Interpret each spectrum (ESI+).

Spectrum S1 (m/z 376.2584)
Low [below 10%] | 125.0722,126.0556 [C6H8NO2+],191.1185,208.1451 [C11H18N3O+],210.1318,218.1285 [C12H16N3O+],219.1156,274.1900,276.1788,294.1901,303.1884,304.1927,343.2219,358.2490 [C21H32N3O2+ loss of H2O]
Mid [10-30%] | 209.1282 [C11H17N2O2+],275.1750 [C16H23N2O2+],293.1866 [C16H25N2O3+ loss of C5H9N]
High [above 30% of base peak] | 292.2014 [C16H26N3O2+ loss of C5H8O],302.1857 [C17H24N3O2+ loss of C4H10O],376.2589 [C21H34N3O3+ (precursor)]
-> Composition C21H34N3O3+; not identified further. (p = 0.94). RT 5.2 min.

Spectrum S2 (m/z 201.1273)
Low [below 10%] | 105.0682,115.0563,127.0553 [C10H7+ loss of C4H10O],129.0699 [C10H9+ loss of C4H8O],132.0574,133.0662,134.0722,144.0954,146.0663,147.0807 [C10H11O+ loss of C4H6],155.0883,159.0748,160.0893,165.0891,172.0880,175.1156
Mid [10-30%] | 107.0523,117.0733,131.0518,145.1004,155.0605,157.0636,174.1000,201.1282 [C14H17O+ (precursor)]
High [above 30% of base peak] | 144.0575 [C10H8O+•],145.0658 [C10H9O+ loss of C4H8],158.0729 [C11H10O+•],173.0976
-> Composition C14H17O+; not identified further. (p = 0.94). RT 5.3 min.

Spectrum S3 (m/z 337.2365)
Mid [10-30%] | 119.0859 [C9H11+],123.1178 [C9H15+],133.1027,139.1125 [C9H15O+],159.1160,163.1485 [C12H19+],173.1338 [C13H17+],177.1264,195.1358,203.1429 [C14H19O+],209.1548 [C13H21O2+],235.1701 [C15H23O2+],245.2269 [C18H29+ loss of C2H4O4],265.1962 [C20H25+ loss of H8O4],292.2337
High [above 30% of base peak] | 107.0867,109.1020 [C8H13+],121.1018 [C9H13+],135.1167 [C10H15+],147.1169 [C11H15+],149.1330 [C11H17+],161.1330 [C12H17+],175.1490 [C13H19+],255.2108 [C19H27+ loss of CH6O4],273.2211 [C19H29O+ loss of CH2O2 + H2O],283.2050 [C20H27O+ loss of 3 H2O],291.2304,301.2158 [C20H29O2+ loss of 2 H2O]
-> Ion C20H33O4+, likely [M+H]+ of C20H32O4; structure open. (p = 0.94). RT 5.5 min.
Chance of each structure for C20H32O4 [M+H]+: Dihydroagathic acid, C=C1CCC2C(C)(C(=O)O)CCCC2(C)C1CCC(C)CC(=O)O 23%; something else 77%

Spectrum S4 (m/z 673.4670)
Low [below 10%] | 135.1184,139.1143,157.1225 [C9H17O2+],165.1280 [C11H17O+],191.1041,195.1387 [C12H19O2+],203.1445 [C14H19O+],209.1521,211.1413,255.2100 [C19H27+],257.1150,271.1304,274.2236,303.2235,318.2948,320.2284,335.2177,338.2394,363.2146
Mid [10-30%] | 149.1318 [C11H17+],283.2059 [C20H27O+],292.2349,302.2166
High [above 30% of base peak] | 273.2230 [C19H29O+],291.2312 [C19H31O2+],301.2149,319.2267 [C20H31O3+],337.2363 [C20H33O4+]
-> Composition C40H65O8+; not identified further. (p = 0.99). RT 5.5 min.

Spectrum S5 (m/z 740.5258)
Low [below 10%] | 118.1247,199.1418,231.2058,256.1689,270.1786,288.2233,327.1975,341.2643,370.1979,370.2578,455.3063,512.3265,623.4104 [C31H55N6O7+],624.4072,722.5131,738.4251,738.9321
Mid [10-30%] | 369.2552,454.3054,511.3315
High [above 30% of base peak] | 255.1695,340.2572 [C13H34N5O5+],368.2530,453.3052 [C18H41N6O7+],510.3268
-> Ion C37H70N7O8+, likely [M+H]+ of C37H69N7O8; structure open. (p = 0.91). RT 5.8 min.

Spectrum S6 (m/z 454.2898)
Mid [10-30%] | 119.0882,123.1169 [C9H15+],135.1170 [C10H15+],145.1031,147.1168 [C11H15+],149.1337 [C11H17+],161.1343,176.1521,187.1497,213.1648 [C16H21+],217.1590 [C15H21O+],255.2126 [C19H27+],282.2795 [C18H36NO+],301.2201,314.2758,391.3329,409.3387,435.3243,437.3381,451.2346
High [above 30% of base peak] | 175.1476 [C13H19+],189.1645 [C14H21+],201.1651 [C15H21+],203.1788 [C15H23+],215.1808 [C16H23+],229.1939,313.2727 [C19H37O3+],452.2349
-> Level 3: LPE 16:0 | C21H44NO7P | [M+H]+. RT 6.0 min.

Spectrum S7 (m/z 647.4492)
Low [below 10%] | 135.0784,205.1182,207.0989,219.1355 [C12H20NaO2+],318.2150,336.2208
Mid [10-30%] | 206.1275,248.1334,317.2075 [C18H30NaO3+],335.2177
High [above 30% of base peak] | 247.1298 [C13H20NaO3+]
-> Composition C36H64NaO8+; not identified further. (p = 0.93). RT 6.1 min.

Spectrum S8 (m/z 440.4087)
Low [below 10%] | 102.0916 [C5H12NO+],123.1161,184.1696,301.2924,342.3273,384.3446
Mid [10-30%] | 284.2675,300.2886 [C18H38NO2+],341.3249
High [above 30% of base peak] | 283.2627 [C18H35O2+],340.3205 [C21H42NO2+],440.4088 [C27H54NO3+ (precursor)]
-> Ion C27H54NO3+, likely [M+H]+ of C27H53NO3; structure open. (p = 0.93). RT 6.7 min.
Chance of each structure for C27H53NO3 [M+H]+: CCCCCCCCCCCCCCCC(=O)OCCN1C(C)(C)CC(O)CC1(C)C (in silico) 20%; something else 80%

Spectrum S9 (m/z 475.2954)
Low [below 10%] | 147.1191,325.1199,419.2332 [C24H36O4P+ loss of C4H8]
Mid [10-30%] | 252.0499,308.1127,364.1734
High [above 30% of base peak] | 251.0468 [C12H12O4P+],307.1087 [C16H20O4P+],363.1713 [C20H28O4P+]
-> Ion C28H44O4P+, likely [M+H]+ of C28H43O4P; structure open. Class: Organic phosphoric acids and derivatives. (p = 0.90). RT 7.1 min.
Chance of each structure for C28H43O4P [M+H]+: bis(2,4-ditert-butylphenyl) hydrogen phosphate, CC(C)(C)c1ccc(OP(=O)(O)Oc2ccc(C(C)(C)C)cc2C(C)(C)C)c(C(C)(C)C)c1 30%; bis(2,6-ditert-butylphenyl) hydrogen phosphate, CC(C)(C)c1cccc(C(C)(C)C)c1OP(=O)(O)Oc1c(C(C)(C)C)cccc1C(C)(C)C 7%; CC(C)(C)CC(C)(C)c1ccc(OP(=O)(O)Oc2ccc(C(C)(C)CC(C)(C)C)cc2)cc1 4%; bis(3,5-ditert-butylphenyl) hydrogen phosphate, CC(C)(C)c1cc(OP(=O)(O)Oc2cc(C(C)(C)C)cc(C(C)(C)C)c2)cc(C(C)(C)C)c1 3%; something else 56%

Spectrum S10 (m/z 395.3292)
Mid [10-30%] | 121.1032,131.0856 [C10H11+],145.1001,169.1016 [C13H13+],185.1333 [C14H17+],210.1369,212.1497,229.1608,237.1645 [C18H21+],252.1856,293.2296,377.3197 [C28H41+ loss of H2O]
High [above 30% of base peak] | 143.0864 [C11H11+],155.0878,157.1026,159.1167 [C12H15+],171.1180 [C13H15+],183.1171 [C14H15+],195.1181 [C15H15+],197.1339 [C15H17+],199.1499,209.1325 [C16H17+],211.1487 [C16H19+],213.1638 [C16H21+],223.1468,225.1637 [C17H21+],251.1793 [C19H23+],253.1950 [C19H25+]
-> Composition C28H43O+; not identified further. (p = 1.00). RT 7.2 min.
Chance of each structure: Cerevisterol, CC(C)C(C)C=CC(C)C1CCC2C3=CC(O)C4(O)CC(O)CCC4(C)C3CCC21C as [M+H-2H2O]+ 16%; ergosta-5,7,22,24(28)-tetraen-3beta-ol, C=C(C=CC(C)C1CCC2C3=CC=C4CC(O)CCC4(C)C3CCC21C)C(C)C as [M+H]+ 14%; 2beta,3beta,12alpha-trihydroxyergosta-7,22-diene, CC(C)C(C)C=CC(C)C1CCC2C3=CCC4CC(O)C(O)CC4(C)C3CC(O)C21C as [M+H-2H2O]+ 6%; something else 64%

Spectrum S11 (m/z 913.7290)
Low [below 10%] | 123.1180 [C9H15+],135.0793,177.1640 [C13H21+],184.0759,201.1576,206.1990,217.1939,231.2111 [C17H27+],247.1601,250.1892,263.1957,315.2688 [C22H35O+],395.3574,413.3575,479.3530 [C32H47O3+]
Mid [10-30%] | 163.1469,189.1633 [C14H21+],192.1847,205.1964 [C15H25+],207.1749 [C14H23O+],393.3526 [C29H45+],412.3643,440.3535
High [above 30% of base peak] | 191.1793 [C14H23+],203.1801 [C15H23+],249.1817,411.3609 [C29H47O+],439.3578 [C30H47O2+]
-> Composition C60H97O6+; not identified further. (p = 0.96). RT 7.2 min.

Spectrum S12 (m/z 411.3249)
Low [below 10%] | 145.1010 [C11H13+],147.0817,147.1185,163.1498,176.1148,187.1114 [C13H15O+],201.1268,213.1286 [C15H17O+],214.1313,215.1426 [C15H19O+],227.1408,241.1592,267.1736,394.3165,411.3250 [C28H43O2+ (precursor)]
Mid [10-30%] | 174.1004,175.1124 [C12H15O+],192.1095,393.3162 [C28H41O+ loss of H2O]
High [above 30% of base peak] | 173.0967 [C12H13O+],191.1069 [C12H15O2+]
-> Ion C28H43O2+, likely [M+H]+ of C28H42O2; structure open. (p = 0.97). RT 7.8 min.
Chance of each structure: C=C(CCC(C)C1CCC2C3=C(CCC21C)C1(C)CCC(O)CC1=CC3=O)C(C)C as [M+H]+ (in silico) 18%; Ergosterol peroxide, CC(C)C(C)C=CC(C)C1CCC2C1(C)CCC1C23C=CC2(CC(O)CCC12C)OO3 as [M+H-H2O]+ 13%; something else 69%

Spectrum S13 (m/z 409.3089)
High [above 30% of base peak] | 157.1017 [C12H13+],169.1006 [C13H13+],171.1183,173.0962 [C12H13O+],181.1003,183.1169 [C14H15+],185.1336 [C14H17+],191.1069 [C12H15O2+],195.1175 [C15H15+],196.1236,197.1320 [C15H17+],209.1323 [C16H17+],211.1471,221.1340 [C17H17+],223.1495 [C17H19+],225.1260,237.1624,238.1695,239.1447 [C17H19O+],247.1487,248.1529,265.1568,266.1644,267.1722,283.1715,363.3018,391.3016 [C28H39O+ loss of H2O],409.3096 [C28H41O2+ (precursor)]
-> Composition C28H41O2+; not identified further. (p = 0.93). RT 8.0 min.

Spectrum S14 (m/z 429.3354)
Mid [10-30%] | 131.0854 [C10H11+],149.0953,157.1024 [C12H13+],175.1485 [C13H19+],177.1250,187.1483 [C14H19+],199.1474 [C15H19+],201.1624,215.1436 [C15H19O+],269.1889
High [above 30% of base peak] | 107.0871,119.0869,133.1008 [C10H13+],135.1162 [C10H15+],145.1011 [C11H13+],147.1179 [C11H15+],149.1340,159.1164 [C12H15+],161.0977,161.1332 [C12H17+],163.1487 [C12H19+],173.0960 [C12H13O+],175.1117 [C12H15O+],187.1108,191.1061 [C12H15O2+],393.3148 [C28H41O+ loss of 2 H2O],411.3261 [C28H43O2+ loss of H2O],429.3386 [C28H45O3+ (precursor)]
-> Ion C28H45O3+, likely [M+H]+ of C28H44O3; structure open. (p = 0.77). RT 8.1 min.
Chance of each structure for C28H44O3 [M+H]+: Ergosterol peroxide, CC(C)C(C)C=CC(C)C1CCC2C1(C)CCC1C23C=CC2(CC(O)CCC12C)OO3 30%; CC(C)CC=CC(C)C1CCC2C1(C)CCC1C23C=CC2(CC(C)(O)CCC12C)OO3 9%; CC(C)C(C)C=CC(C)C1CCC2(C)C1CCC1C3(C)CCC(O)CC34C=CC12OO4 4%; something else 57%

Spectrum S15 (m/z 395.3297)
Mid [10-30%] | 109.1024 [C8H13+],155.0864 [C12H11+],173.1340,181.0996,187.1475 [C14H19+],196.1252 [C15H16+•],252.1820,293.2307,395.3340 [C28H43O+ (precursor)]
High [above 30% of base peak] | 145.1009 [C11H13+],157.1013 [C12H13+],159.1164 [C12H15+],169.1027,171.1182,183.1162 [C14H15+],185.1333 [C14H17+],195.1169 [C15H15+],197.1332 [C15H17+],199.1485 [C15H19+],209.1336 [C16H17+],211.1484 [C16H19+],213.1638 [C16H21+],223.1493 [C17H19+],225.1657,237.1639 [C18H21+],251.1775,253.1948 [C19H25+],377.3181
-> Composition C28H43O+; not identified further. (p = 0.99). RT 8.1 min.

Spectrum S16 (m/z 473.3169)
Low [below 10%] | 173.0413,229.1019,250.0708,363.1962,418.2611
Mid [10-30%] | 249.0669 [C13H14O3P+],306.1356,362.1944,417.2562 [C25H38O3P+ loss of C4H8]
High [above 30% of base peak] | 305.1298 [C17H22O3P+],361.1923 [C21H30O3P+]
-> Ion C29H46O3P+, likely [M+H]+ of C29H45O3P; structure open. (p = 0.94). RT 8.4 min.
Chance of each structure for C29H45O3P [M+H]+: CC(C)(C)c1ccc(OP(C)(=O)Oc2ccc(C(C)(C)C)cc2C(C)(C)C)c(C(C)(C)C)c1 25%; bis(2,4-ditert-butylphenyl) methyl phosphite, COP(Oc1ccc(C(C)(C)C)cc1C(C)(C)C)Oc1ccc(C(C)(C)C)cc1C(C)(C)C 14%; Cc1cc(C(C)(C)C)c(OP(O)Oc2ccc(C(C)(C)C)cc2C(C)(C)C)c(C(C)(C)C)c1 11%; something else 50%

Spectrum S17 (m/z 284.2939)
Low [below 10%] | 95.0848 [C7H11+],97.1023 [C7H13+],98.0975 [C6H12N+],112.1158,126.1292,140.1417,182.1943,196.2047,200.2014 [C12H26NO+ loss of C6H12],210.2195,224.2397,238.2558,252.2709,267.2864
Mid [10-30%] | 266.2837 [C18H36N+ loss of H2O]
High [above 30% of base peak] | 284.2941 [C18H38NO+ (precursor)]
-> Ion C18H38NO+, likely [M+H]+ of C18H37NO; structure open. (p = 0.98). RT 8.5 min.
Chance of each structure for C18H37NO [M+H]+: N-octadecylidenehydroxylamine, CCCCCCCCCCCCCCCCCC=NO 32%; N-octadecan-2-ylidenehydroxylamine, CCCCCCCCCCCCCCCCC(C)=NO 13%; something else 55%

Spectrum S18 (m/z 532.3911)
Low [below 10%] | 263.0821 [C14H16O3P+],284.3308 [C19H42N+],320.1490,377.2139,488.3371
Mid [10-30%] | 319.1445 [C18H24O3P+],376.2102,432.2737,487.3315
High [above 30% of base peak] | 375.2071 [C22H32O3P+],431.2709 [C26H40O3P+]
-> Composition C32H55NO3P+; not identified further. (p = 0.98). RT 8.6 min.

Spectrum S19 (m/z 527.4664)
Low [below 10%] | 97.0682,111.0835,125.1334 [C9H17+],150.1373,167.1427 [C11H19O+],491.4460 [C32H59O3+ loss of 2 H2O],525.3076
Mid [10-30%] | 95.0869,97.1030,107.0873,109.1018 [C8H13+],111.1181,121.1034,123.1173 [C9H15+],137.1331 [C10H17+],139.1122 [C9H15O+],153.1279 [C10H17O+],163.1479 [C12H19+],177.1636 [C13H21+],181.1574,220.2134,238.2227,255.2304,473.4309
High [above 30% of base peak] | 135.1170 [C10H15+],149.1324 [C11H17+],219.2117 [C16H27+],237.2220 [C16H29O+]
-> Ion C32H63O5+, likely [M+H]+ of C32H62O5; structure open. (p = 0.95). RT 8.7 min.
Chance of each structure for C32H62O5 [M+H]+: 16-(16-hydroxyhexadecanoyloxy)hexadecanoic acid, O=C(O)CCCCCCCCCCCCCCCOC(=O)CCCCCCCCCCCCCCCO 44%; something else 56%

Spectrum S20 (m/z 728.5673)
Low [below 10%] | 119.0876,123.1181,133.1002,144.1119,147.1174 [C11H15+],161.1335 [C12H17+],247.2379,264.2706,273.2631,278.2579,311.2764,338.3081,350.3097,505.3594,518.4810 [C30H64NO5+],530.4427,531.4861,532.5072 [C35H66NO2+],548.4962,549.5087,611.4752
Mid [10-30%] | 259.2424 [C19H31+],272.2575 [C16H34NO2+],277.2705,294.2794 [C19H36NO+],368.3133,530.4988
High [above 30% of base peak] | 276.2696 [C19H34N+]
-> [M+H]+ of HexCer 35:2;O3, C41H77NO9. (p = 0.91). RT 8.8 min.

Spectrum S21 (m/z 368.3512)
Low [below 10%] | 308.3330,312.3271,324.3234,327.3461,366.3714
Mid [10-30%] | 283.3182,326.3391
High [above 30% of base peak] | 282.3153 [C19H40N+ loss of C4H6O2]
-> Composition C23H46NO2+; not identified further. (p = 0.99). RT 9.1 min.

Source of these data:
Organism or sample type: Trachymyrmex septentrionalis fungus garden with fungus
Instrument: maXis
Study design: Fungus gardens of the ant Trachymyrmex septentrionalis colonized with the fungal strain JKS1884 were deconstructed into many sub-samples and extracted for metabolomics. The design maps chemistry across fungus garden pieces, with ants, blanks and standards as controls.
Strain: JKS1884
Method: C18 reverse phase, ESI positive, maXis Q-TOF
Extract: dichloromethane-methanol 2:1
Material: fungus garden
Project: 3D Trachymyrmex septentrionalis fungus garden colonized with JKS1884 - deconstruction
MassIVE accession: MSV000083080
